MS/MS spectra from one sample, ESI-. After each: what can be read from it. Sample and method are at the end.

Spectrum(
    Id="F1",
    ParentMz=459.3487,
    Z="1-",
    ions=[(181.123, 9, "C11H17O2-"), (199.134, 46, "C11H19O3-"), (277.218, 100, "C18H29O2-"), (459.347, 46, "C29H47O4- (precursor)")]
)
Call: Ion formula C29H47O4-; adduct and structure open. Confidence 0.93. Collision energy 27.5.

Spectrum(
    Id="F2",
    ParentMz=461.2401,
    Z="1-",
    ions=[(58.006, 1), (59.014, 28, "C2H3O2-"), (71.014, 21, "C3H3O2-"), (73.029, 6, "C3H5O2-"), (83.014, 3, "C4H3O2-"), (85.030, 8, "C4H5O2-"), (87.009, 1), (89.024, 14, "C3H5O3-"), (95.014, 1, "C5H3O2-"), (99.009, 1, "C4H3O3-"), (101.024, 21, "C4H5O3-"), (111.009, 1), (113.024, 13, "C5H5O3-"), (113.061, 1), (119.035, 5, "C4H7O4-"), (159.030, 1), (179.145, 1), (461.240, 100, "C22H37O10- (precursor)")]
)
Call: C22H37O10-; most likely C22H38O10 as [M-H]-. No structure assigned. Confidence 0.96. Collision energy 27.5.

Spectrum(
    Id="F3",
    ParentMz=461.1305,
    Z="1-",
    ions=[(59.014, 3, "C2H3O2-"), (89.024, 3, "C3H5O3-"), (99.009, 9, "C4H3O3-"), (109.029, 20, "C6H5O2-"), (113.024, 2, "C5H5O3-"), (115.040, 4, "C5H7O3-"), (121.029, 5, "C7H5O2-"), (123.045, 3, "C7H7O2-"), (137.024, 3, "C7H5O3-"), (149.024, 8, "C8H5O3-"), (151.040, 3, "C8H7O3-"), (165.019, 4, "C8H5O4-"), (166.027, 7, "C8H6O4-•"), (167.035, 16, "C8H7O4-"), (221.046, 2, "C11H9O5-"), (311.077, 3, "C14H15O8-"), (329.088, 42, "C14H17O9-"), (461.131, 100, "C19H25O13- (precursor)")]
)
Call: Ion formula C19H25O13-; adduct and structure open. Confidence 1.00. Collision energy 27.5.

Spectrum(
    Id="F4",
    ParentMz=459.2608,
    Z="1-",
    ions=[(59.014, 100, "C2H3O2-"), (71.014, 16, "C3H3O2-"), (83.050, 3), (85.029, 6, "C4H5O2-"), (89.024, 2), (101.024, 7, "C4H5O3-"), (113.024, 9, "C5H5O3-"), (171.103, 5, "C9H15O3-"), (201.113, 9, "C10H17O4-"), (343.213, 22, "C18H31O6-"), (399.239, 28, "C21H35O7- (C2H4O2 lost)"), (417.250, 6, "C21H37O8- (C2H2O lost)"), (459.263, 5, "C23H39O9- (precursor)")]
)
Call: Ion formula C23H39O9-; adduct and structure open. Confidence 0.93. Collision energy 27.5.

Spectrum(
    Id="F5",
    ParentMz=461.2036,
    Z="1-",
    ions=[(59.014, 13, "C2H3O2-"), (71.014, 30, "C3H3O2-"), (73.029, 12, "C3H5O2-"), (75.009, 4, "C2H3O3-"), (85.029, 12, "C4H5O2-"), (89.024, 12, "C3H5O3-"), (95.014, 2, "C5H3O2-"), (99.009, 10, "C4H3O3-"), (101.024, 24, "C4H5O3-"), (110.025, 2), (113.024, 24, "C5H5O3-"), (131.071, 5), (159.030, 5, "C6H7O5-"), (161.046, 18, "C6H9O5-"), (167.108, 7, "C10H15O2-"), (191.056, 2, "C7H11O6-"), (329.163, 6), (461.204, 100, "C21H33O11- (precursor)")]
)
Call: Level 3: related to the [M-H]- ion of a known compound, CC1(C)C2CC=C(COC3OC(COC4OCC(O)(CO)C4O)C(O)C(O)C3O)C1C2, with +O (+15.9949 Da). Likely C21H34O11, observed as [M-H]-. Probably an extra oxygen (hydroxylated or oxidized form); the site is not known. Collision energy 27.5.

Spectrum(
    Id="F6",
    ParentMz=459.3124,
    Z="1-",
    ions=[(69.035, 5, "C4H5O-"), (109.066, 60, "C7H9O-"), (303.270, 2), (343.301, 43, "C24H39O-"), (371.332, 22, "C26H43O- (C2O4 lost)"), (397.312, 14, "C27H41O2- (CH2O3 lost)"), (415.322, 44, "C27H43O3- (CO2 lost)"), (459.313, 100, "C28H43O5- (precursor)")]
)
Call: C28H43O5-; most likely C28H44O5 as [M-H]-. No structure assigned. Confidence 0.98. Collision energy 27.5.

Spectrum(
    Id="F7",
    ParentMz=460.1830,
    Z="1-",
    ions=[(72.009, 4, "C2H2NO2-"), (93.035, 5, "C6H5O-"), (119.050, 7, "C8H7O-"), (163.040, 19, "C9H7O3-"), (180.067, 100, "C9H10NO3-")]
)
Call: The ion is best explained as C20H30NO11-. Collision energy 27.5.

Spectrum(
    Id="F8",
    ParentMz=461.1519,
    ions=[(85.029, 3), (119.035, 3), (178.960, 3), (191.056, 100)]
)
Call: No annotation. Collision energy 27.5.

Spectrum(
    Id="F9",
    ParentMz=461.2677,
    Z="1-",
    ions=[(78.959, 3), (199.037, 3), (279.233, 100, "C18H31O2-"), (461.268, 28, "C23H42O7P- (precursor)")]
)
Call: C23H42O7P-; most likely C23H43O7P as [M-H]-. No structure assigned. Class: Glycerophospholipids. Confidence 0.99. Collision energy 27.5.
Candidates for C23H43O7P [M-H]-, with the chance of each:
0.50 CCCCCC=CCC=CCCCCCCCC(=O)OCC(O)COP(=O)(O)OCC
0.04 CCCCCC=CCC=CCCCCCCCC(=O)OC(CO)COP(=O)(O)OCC (in silico)
0.46 none of these

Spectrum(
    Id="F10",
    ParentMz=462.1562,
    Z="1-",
    ions=[(330.112, 5, "C21H16NO3-"), (340.098, 2), (340.135, 2), (341.106, 10), (342.115, 8, "C22H16NO3-"), (356.131, 2), (358.109, 2), (370.108, 100, "C23H16NO4- (C3H8O3 lost)"), (370.144, 5, "C24H20NO3- (C2H4O4 lost)"), (385.133, 23, "C24H19NO4-•"), (388.155, 2), (400.156, 83, "C25H22NO4- (CH2O3 lost)"), (416.150, 5, "C25H22NO5- (CH2O2 lost)")]
)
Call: Formula only (level 4): ion C26H24NO7-; adduct uncertain. Collision energy 27.5.

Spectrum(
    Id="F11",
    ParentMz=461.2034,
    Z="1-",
    ions=[(59.014, 22, "C2H3O2-"), (71.014, 9, "C3H3O2-"), (72.993, 2, "C2HO3-"), (73.029, 4, "C3H5O2-"), (75.009, 100, "C2H3O3-"), (85.029, 4, "C4H5O2-"), (89.024, 10, "C3H5O3-"), (101.024, 8, "C4H5O3-"), (113.025, 4, "C5H5O3-"), (161.045, 5), (239.129, 2), (461.201, 9, "C21H33O11- (precursor)")]
)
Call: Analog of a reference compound (CC(=CCC(COC1OC(CO)C(O)C(O)C1O)C(C)C(=O)O)CC1CC(C)C(=O)O1); mass difference +15.9949, +O. Ion C21H33O11-, neutral C21H34O11. Likely change: an extra oxygen (hydroxylated or oxidized form). Treat the relationship as a lead only. Collision energy 27.5.

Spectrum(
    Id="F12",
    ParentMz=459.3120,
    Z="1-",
    ions=[(94.042, 5), (95.050, 12, "C6H7O-"), (353.322, 2), (355.301, 14, "C25H39O-"), (371.332, 100, "C26H43O- (C2O4 lost)"), (415.322, 18, "C27H43O3- (CO2 lost)"), (459.312, 99, "C28H43O5- (precursor)")]
)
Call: Best ion formula, uncertain: C28H43O5-. Confidence 0.58. Collision energy 27.5.

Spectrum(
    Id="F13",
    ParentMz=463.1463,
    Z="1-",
    ions=[(59.014, 10, "C2H3O2-"), (71.014, 3), (75.009, 100, "C2H3O3-"), (89.024, 3), (101.024, 3)]
)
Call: Ion formula C19H27O13-; adduct and structure open. Confidence 0.96. Collision energy 27.5.

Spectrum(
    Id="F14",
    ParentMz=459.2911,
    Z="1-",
    ions=[(107.050, 19, "C7H7O-"), (163.113, 94, "C11H15O-"), (277.217, 2), (279.233, 6, "C18H31O2-"), (283.170, 49, "C19H23O2-"), (295.170, 20, "C20H23O2-"), (459.291, 100, "C31H39O3- (precursor)")]
)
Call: Ion formula C31H39O3-; adduct and structure open. Confidence 1.00. Collision energy 27.5.

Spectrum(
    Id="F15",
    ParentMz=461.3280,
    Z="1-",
    ions=[(59.014, 1), (371.331, 4, "C26H43O- (C2H2O4 lost)"), (373.349, 8, "C26H45O- (C2O4 lost)"), (399.326, 15, "C27H43O2- (CH2O3 lost)"), (417.338, 55, "C27H45O3- (CO2 lost)"), (417.394, 2), (425.271, 2), (461.328, 100, "C28H45O5- (precursor)")]
)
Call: C28H45O5-; most likely C28H46O5 as [M-H]-. No structure assigned. Confidence 0.95. Collision energy 27.5.

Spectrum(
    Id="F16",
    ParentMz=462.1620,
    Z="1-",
    ions=[(59.014, 100, "C2H3O2-"), (71.014, 70, "C3H3O2-"), (72.993, 38, "C2HO3-"), (85.030, 20, "C4H5O2-"), (89.025, 41, "C3H5O3-"), (125.061, 19, "C7H9O2-"), (169.050, 28, "C8H9O4-"), (180.986, 21), (240.103, 23, "C15H14NO2-"), (263.113, 41, "C11H19O7-"), (302.742, 21), (350.234, 22), (405.274, 21)]
)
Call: Best ion formula, uncertain: C19H28NO12-. Confidence 0.62. Collision energy 27.5.

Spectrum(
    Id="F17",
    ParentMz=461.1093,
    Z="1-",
    ions=[(59.014, 5, "C2H3O2-"), (81.035, 6, "C5H5O-"), (93.035, 2), (109.029, 5, "C6H5O2-"), (111.045, 52, "C6H7O2-"), (119.050, 8, "C8H7O-"), (127.040, 100, "C6H7O3-"), (137.024, 9, "C7H5O3-"), (155.035, 58, "C7H7O4-"), (163.040, 10, "C9H7O3-"), (199.025, 71, "C8H7O6-"), (261.077, 9, "C14H13O5-")]
)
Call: C22H21O11-; most likely C22H22O11 as [M-H]-. No structure assigned. Confidence 0.81. Collision energy 27.5.

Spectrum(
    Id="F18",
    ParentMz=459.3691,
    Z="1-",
    ions=[(78.959, 3), (102.109, 1), (152.996, 1), (155.144, 3, "C10H19O-"), (169.160, 1, "C11H21O-"), (181.027, 1), (185.155, 3, "C11H21O2-"), (213.150, 5, "C12H21O3-"), (237.186, 4, "C15H25O2-"), (243.160, 11, "C13H23O4-"), (255.197, 1, "C15H27O3-"), (273.207, 1, "C15H29O4-"), (277.217, 8), (347.949, 1), (423.348, 1, "C26H47O4- (2 H2O lost)"), (441.359, 10, "C26H49O5- (H2O lost)"), (457.353, 11), (459.370, 100, "C26H51O6- (precursor)")]
)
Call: C26H51O6-; most likely C26H52O6 as [M-H]-. No structure assigned. Confidence 0.99. Collision energy 27.5.
Candidates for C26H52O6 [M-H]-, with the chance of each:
0.20 CCCCCCCCCC(O)C(O)CCC(O)C(O)CCCCCCCCCCC(=O)O (in silico)
0.80 none of these

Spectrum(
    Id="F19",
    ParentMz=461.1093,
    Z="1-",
    ions=[(59.014, 5, "C2H3O2-"), (81.035, 6, "C5H5O-"), (83.050, 4, "C5H7O-"), (93.034, 5, "C6H5O-"), (100.934, 17), (109.030, 2), (111.045, 57, "C6H7O2-"), (115.921, 19), (116.929, 21), (119.050, 11, "C8H7O-"), (127.040, 100, "C6H7O3-"), (137.025, 15, "C7H5O3-"), (155.035, 66, "C7H7O4-"), (163.041, 8, "C9H7O3-"), (199.025, 72, "C8H7O6-"), (261.077, 9, "C14H13O5-"), (425.056, 6)]
)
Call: C22H21O11-; most likely C22H22O11 as [M-H]-. No structure assigned. Confidence 0.81. Collision energy 27.5.

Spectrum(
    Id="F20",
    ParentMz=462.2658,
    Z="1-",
    ions=[(51.063, 1), (123.045, 9, "C7H7O2-"), (128.931, 1), (163.908, 1), (212.108, 2, "C14H14NO-"), (265.217, 6, "C17H29O2-"), (332.945, 1), (390.208, 18, "C25H28NO3- (C4H8O lost)"), (444.254, 6, "C29H34NO3- (H2O lost)"), (462.266, 100, "C29H36NO4- (precursor)")]
)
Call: Best ion formula, uncertain: C29H36NO4-. Confidence 0.87. Collision energy 27.5.

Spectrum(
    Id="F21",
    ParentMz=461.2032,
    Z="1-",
    ions=[(55.019, 1, "C3H3O-"), (59.014, 18, "C2H3O2-"), (71.014, 25, "C3H3O2-"), (72.993, 1, "C2HO3-"), (73.029, 14, "C3H5O2-"), (75.008, 1, "C2H3O3-"), (83.014, 2, "C4H3O2-"), (85.029, 12, "C4H5O2-"), (89.024, 11, "C3H5O3-"), (99.009, 14, "C4H3O3-"), (101.024, 26, "C4H5O3-"), (113.024, 19, "C5H5O3-"), (159.030, 4, "C6H7O5-"), (161.046, 18, "C6H9O5-"), (167.107, 5, "C10H15O2-"), (221.118, 1), (329.159, 5, "C16H25O7-"), (461.203, 100, "C21H33O11- (precursor)")]
)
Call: Level 3: related to the [M-H]- ion of a known compound, CC1(C)C2CC=C(COC3OC(COC4OCC(O)(CO)C4O)C(O)C(O)C3O)C1C2, with +O (+15.9949 Da). So [M-H]- of C21H34O11. Most simply an extra oxygen (hydroxylated or oxidized form), position undetermined. The link is tentative. Collision energy 27.5.

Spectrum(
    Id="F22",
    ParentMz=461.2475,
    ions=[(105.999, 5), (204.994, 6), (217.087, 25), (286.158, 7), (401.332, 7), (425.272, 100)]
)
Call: No annotation. Collision energy 27.5.

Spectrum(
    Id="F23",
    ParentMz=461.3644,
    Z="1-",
    ions=[(60.993, 2), (83.050, 3, "C5H7O-"), (109.030, 2), (109.066, 3, "C7H9O-"), (343.302, 6, "C24H39O-"), (345.316, 14, "C24H41O-"), (399.320, 2), (399.368, 14), (425.342, 9, "C29H45O2- (2 H2O lost)"), (443.290, 1), (443.354, 68, "C29H47O3- (H2O lost)"), (461.366, 100, "C29H49O4- (precursor)")]
)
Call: C29H49O4-; most likely C29H50O4 as [M-H]-. No structure assigned. Confidence 0.98. Collision energy 27.5.
Candidates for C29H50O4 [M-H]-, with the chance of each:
0.15 CCC(CCC(C)C1CCC2C3C(CCC12C)C1(C)CCC(O)CC1(O)C3C(=O)O)C(C)C (in silico)
0.04 CCC(CCC(C)C1CCC2C(CC(=O)O)C(C3(C)CCC(O)CC3=O)CCC12C)C(C)C (in silico)
0.81 none of these

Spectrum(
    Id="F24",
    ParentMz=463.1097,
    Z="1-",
    ions=[(59.014, 45, "C2H3O2-"), (103.004, 100, "C3H3O4-"), (197.046, 5, "C9H9O5-"), (359.098, 5, "C15H19O10-")]
)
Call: Ion formula C18H23O14-; adduct and structure open. Confidence 0.96. Collision energy 27.5.

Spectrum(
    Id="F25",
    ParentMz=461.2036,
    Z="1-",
    ions=[(59.014, 41, "C2H3O2-"), (71.014, 12, "C3H3O2-"), (72.993, 3), (73.029, 4, "C3H5O2-"), (85.029, 5, "C4H5O2-"), (89.024, 10, "C3H5O3-"), (101.024, 17, "C4H5O3-"), (113.024, 8, "C5H5O3-"), (119.035, 3), (161.046, 3), (177.128, 4, "C12H17O-"), (195.139, 3), (221.118, 8, "C13H17O3-"), (401.182, 100, "C19H29O9- (C2H4O2 lost)"), (461.204, 5, "C21H33O11- (precursor)")]
)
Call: Ion formula C21H33O11-; adduct and structure open. Confidence 1.00. Collision energy 27.5.

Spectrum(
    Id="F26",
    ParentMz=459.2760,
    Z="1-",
    ions=[(133.030, 6, "C8H5O2-"), (135.045, 4, "C8H7O2-"), (161.024, 100, "C9H5O3-"), (179.035, 3), (297.244, 15, "C18H33O3-"), (441.265, 3), (459.276, 62, "C27H39O6- (precursor)")]
)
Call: C27H39O6-; most likely C27H40O6 as [M-H]-. No structure assigned. Confidence 0.98. Collision energy 27.5.
Candidates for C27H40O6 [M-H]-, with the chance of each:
0.16 O=C(O)CCCCCCCC=CCCCCCCCCOC(=O)C=Cc1ccc(O)c(O)c1 (in silico)
0.84 none of these

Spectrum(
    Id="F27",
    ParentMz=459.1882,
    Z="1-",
    ions=[(59.014, 100, "C2H3O2-"), (87.009, 14, "C3H3O3-"), (89.024, 4), (101.024, 3), (399.165, 16, "C19H27O9- (C2H4O2 lost)"), (459.193, 10)]
)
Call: Ion formula C21H31O11-; adduct and structure open. Confidence 0.99. Collision energy 27.5.

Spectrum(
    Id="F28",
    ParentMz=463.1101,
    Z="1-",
    ions=[(59.014, 41, "C2H3O2-"), (103.004, 100, "C3H3O4-"), (197.046, 4, "C9H9O5-"), (359.099, 4, "C15H19O10-")]
)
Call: Ion formula C18H23O14-; adduct and structure open. Confidence 0.96. Collision energy 27.5.

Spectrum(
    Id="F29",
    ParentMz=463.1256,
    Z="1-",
    ions=[(59.014, 48, "C2H3O2-"), (71.014, 19, "C3H3O2-"), (85.029, 9, "C4H5O2-"), (89.024, 13, "C3H5O3-"), (101.024, 19, "C4H5O3-"), (113.024, 9, "C5H5O3-"), (117.035, 79, "C8H5O-"), (124.017, 30, "C6H4O3-•"), (139.040, 100, "C7H7O3-"), (148.017, 8), (161.025, 21, "C9H5O3-"), (161.045, 10, "C6H9O5-"), (181.051, 20, "C9H9O4-"), (207.030, 17, "C10H7O5-"), (268.038, 12, "C15H8O5-•"), (283.062, 26, "C16H11O5-"), (301.072, 25, "C16H13O6-"), (463.125, 48, "C22H23O11- (precursor)")]
)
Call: Ion formula C22H23O11-; adduct and structure open. Confidence 0.96. Collision energy 27.5.

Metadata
Study organism: Coptis chinensis
MS platform: Q Exactive
Project: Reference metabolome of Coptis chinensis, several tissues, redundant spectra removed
